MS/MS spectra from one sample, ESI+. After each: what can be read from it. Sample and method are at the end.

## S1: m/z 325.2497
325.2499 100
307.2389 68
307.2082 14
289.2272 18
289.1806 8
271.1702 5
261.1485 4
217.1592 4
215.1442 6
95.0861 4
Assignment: Composition C18H33N2O3+; not identified further. Estimated probability 0.97. Elutes at 5.7 min.
Fragment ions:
  95.0861: C7H11+
  215.1442: C15H19O+
  217.1592: C15H21O+
  289.2272: C18H29N2O+ (2 H2O lost)
  307.2389: C18H31N2O2+ (H2O lost)
  325.2499: precursor

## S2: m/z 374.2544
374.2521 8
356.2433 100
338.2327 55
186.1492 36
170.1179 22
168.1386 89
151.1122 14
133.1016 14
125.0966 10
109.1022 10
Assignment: Best ion formula, uncertain: C19H36NO6+. Estimated probability 0.69. Elutes at 5.9 min.
Fragment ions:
  109.1022: C8H13+
  125.0966: C8H13O+
  133.1016: C10H13+
  151.1122: C10H15O+
  168.1386: C10H18NO+
  170.1179: C9H16NO2+
  186.1492: C10H20NO2+
  338.2327: C19H32NO4+ (2 H2O lost)
  356.2433: C19H34NO5+ (H2O lost)
  374.2521: precursor

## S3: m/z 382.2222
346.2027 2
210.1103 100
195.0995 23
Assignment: Composition C20H32NO6+; not identified further. This ion alone may not settle the call. Estimated probability 0.93. Elutes at 5.8 min.

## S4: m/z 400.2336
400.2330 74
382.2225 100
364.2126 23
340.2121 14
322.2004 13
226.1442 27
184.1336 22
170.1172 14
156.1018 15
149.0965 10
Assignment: Composition C20H34NO7+; not identified further. Estimated probability 0.98. Elutes at 5.9 min.
Structure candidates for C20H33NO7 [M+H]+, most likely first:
  candoxatrilat, COCCOCC(CC1(C(=O)NC2CCC(C(=O)O)CC2)CCCC1)C(=O)O, p=0.10
  something else, p=0.90
Fragment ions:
  149.0965: C10H13O+
  156.1018: C8H14NO2+
  184.1336: C10H18NO2+
  226.1442: C12H20NO3+
  340.2121: C18H30NO5+ (C2H4O2 lost)
  364.2126: C20H30NO5+ (2 H2O lost)
  382.2225: C20H32NO6+ (H2O lost)
  400.2330: precursor

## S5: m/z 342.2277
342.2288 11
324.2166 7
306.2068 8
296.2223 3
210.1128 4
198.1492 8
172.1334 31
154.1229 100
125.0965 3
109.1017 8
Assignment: Composition C18H32NO5+; not identified further. Estimated probability 0.99. Elutes at 5.8 min.
Fragment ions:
  109.1017: C8H13+
  154.1229: C9H16NO+
  172.1334: C9H18NO2+
  198.1492: C11H20NO2+
  306.2068: C18H28NO3+ (2 H2O lost)
  342.2288: precursor

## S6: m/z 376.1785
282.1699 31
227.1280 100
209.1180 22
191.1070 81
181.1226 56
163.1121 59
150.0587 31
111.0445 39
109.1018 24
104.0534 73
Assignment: Likely formula C17H29NO6S ([M+H]+, ion C17H30NO6S+). Likely class: Carboxylic acids and derivatives. Estimated probability 0.97. Elutes at 5.9 min.
Structure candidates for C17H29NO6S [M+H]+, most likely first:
  CSCCC(NC(=O)CCC(=O)CCCCCCCC(=O)O)C(=O)O (in silico), p=0.11
  CSCCC(NC(=O)CCCCCCCC(=O)CCC(=O)O)C(=O)O (in silico), p=0.07
  something else, p=0.82
Fragment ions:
  104.0534: C4H10NS+
  109.1018: C8H13+
  111.0445: C6H7O2+
  150.0587: C5H12NO2S+
  163.1121: C11H15O+
  181.1226: C11H17O2+
  191.1070: C12H15O2+
  209.1180: C12H17O3+
  227.1280: C12H19O4+
  282.1699: C15H24NO4+ (C2H6O2S lost)

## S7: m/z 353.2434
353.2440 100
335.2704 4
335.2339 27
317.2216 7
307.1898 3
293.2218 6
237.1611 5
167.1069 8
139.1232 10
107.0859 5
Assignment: Composition C19H33N2O4+; not identified further. Estimated probability 0.95. Elutes at 5.7 min.
Fragment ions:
  107.0859: C8H11+
  139.1232: C8H15N2+
  167.1069: C10H15O2+
  237.1611: C13H21N2O2+
  335.2339: C19H31N2O3+ (H2O lost)
  353.2440: precursor

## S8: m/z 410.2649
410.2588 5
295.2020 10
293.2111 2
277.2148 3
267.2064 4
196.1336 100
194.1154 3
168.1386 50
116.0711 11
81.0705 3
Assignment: Likely formula C21H35N3O5 ([M+H]+, ion C21H36N3O5+). Likely class: Carboxylic acids and derivatives. Estimated probability 0.98. Elutes at 6.0 min.
Fragment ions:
  116.0711: C5H10NO2+
  168.1386: C10H18NO+
  196.1336: C11H18NO2+
  295.2020: C16H27N2O3+

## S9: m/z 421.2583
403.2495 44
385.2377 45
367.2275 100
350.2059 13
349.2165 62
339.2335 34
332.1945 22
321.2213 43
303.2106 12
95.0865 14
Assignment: Composition C24H37O6+; not identified further. Likely class: Steroids and steroid derivatives. Estimated probability 1.00. Elutes at 5.7 min.
Fragment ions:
  95.0865: C7H11+
  303.2106: C23H27+
  321.2213: C23H29O+
  339.2335: C23H31O2+ (CH6O4 lost)
  349.2165: C24H29O2+ (H8O4 lost)
  367.2275: C24H31O3+ (3 H2O lost)
  385.2377: C24H33O4+ (2 H2O lost)
  403.2495: C24H35O5+ (H2O lost)

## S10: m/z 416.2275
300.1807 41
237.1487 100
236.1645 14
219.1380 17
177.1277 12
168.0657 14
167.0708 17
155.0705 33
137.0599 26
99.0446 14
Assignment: Best ion formula, uncertain: C20H34NO8+. Estimated probability 0.69. Elutes at 6.0 min.
Fragment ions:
  99.0446: C5H7O2+
  137.0599: C8H9O2+
  155.0705: C8H11O3+
  167.0708: C9H11O3+
  168.0657: C8H10NO3+
  177.1277: C12H17O+
  219.1380: C14H19O2+
  236.1645: C14H22NO2+
  237.1487: C14H21O3+
  300.1807: C15H26NO5+

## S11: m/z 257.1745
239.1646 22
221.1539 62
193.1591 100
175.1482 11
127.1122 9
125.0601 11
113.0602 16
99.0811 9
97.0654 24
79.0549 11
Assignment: Composition C14H25O4+; not identified further. Estimated probability 1.00. Elutes at 5.6 min.
Fragment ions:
  79.0549: C6H7+
  97.0654: C6H9O+
  99.0811: C6H11O+
  113.0602: C6H9O2+
  125.0601: C7H9O2+
  127.1122: C8H15O+
  175.1482: C13H19+ (CH6O4 lost)
  193.1591: C13H21O+ (CH2O2 + H2O lost)
  221.1539: C14H21O2+ (2 H2O lost)
  239.1646: C14H23O3+ (H2O lost)

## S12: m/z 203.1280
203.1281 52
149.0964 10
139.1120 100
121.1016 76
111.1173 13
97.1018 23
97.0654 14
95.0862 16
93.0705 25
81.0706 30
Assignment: Level 3: C10H18O4 | [M+H]+ | Sebacic acid or isomer | O=C(O)CCCCCCCCC(=O)O. Belongs to Fatty Acyls. Elutes at 5.6 min.
Fragment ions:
  81.0706: C6H9+
  93.0705: C7H9+
  95.0862: C7H11+
  97.0654: C6H9O+
  97.1018: C7H13+
  111.1173: C8H15+ (C2H4O4 lost)
  121.1016: C9H13+ (CH6O4 lost)
  139.1120: C9H15O+ (CH2O2 + H2O lost)
  149.0964: C10H13O+ (3 H2O lost)
  203.1281: precursor

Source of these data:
Organism or sample type: Mus musculus
Instrument: Q Exactive
This injection: material: feces; health: healthy; time: day 75; method: C18 reverse phase, positive ESI, Q Exactive; extract: methanol-water (4:1); treatment: iron-enriched diet (0.6% Fe)
Study: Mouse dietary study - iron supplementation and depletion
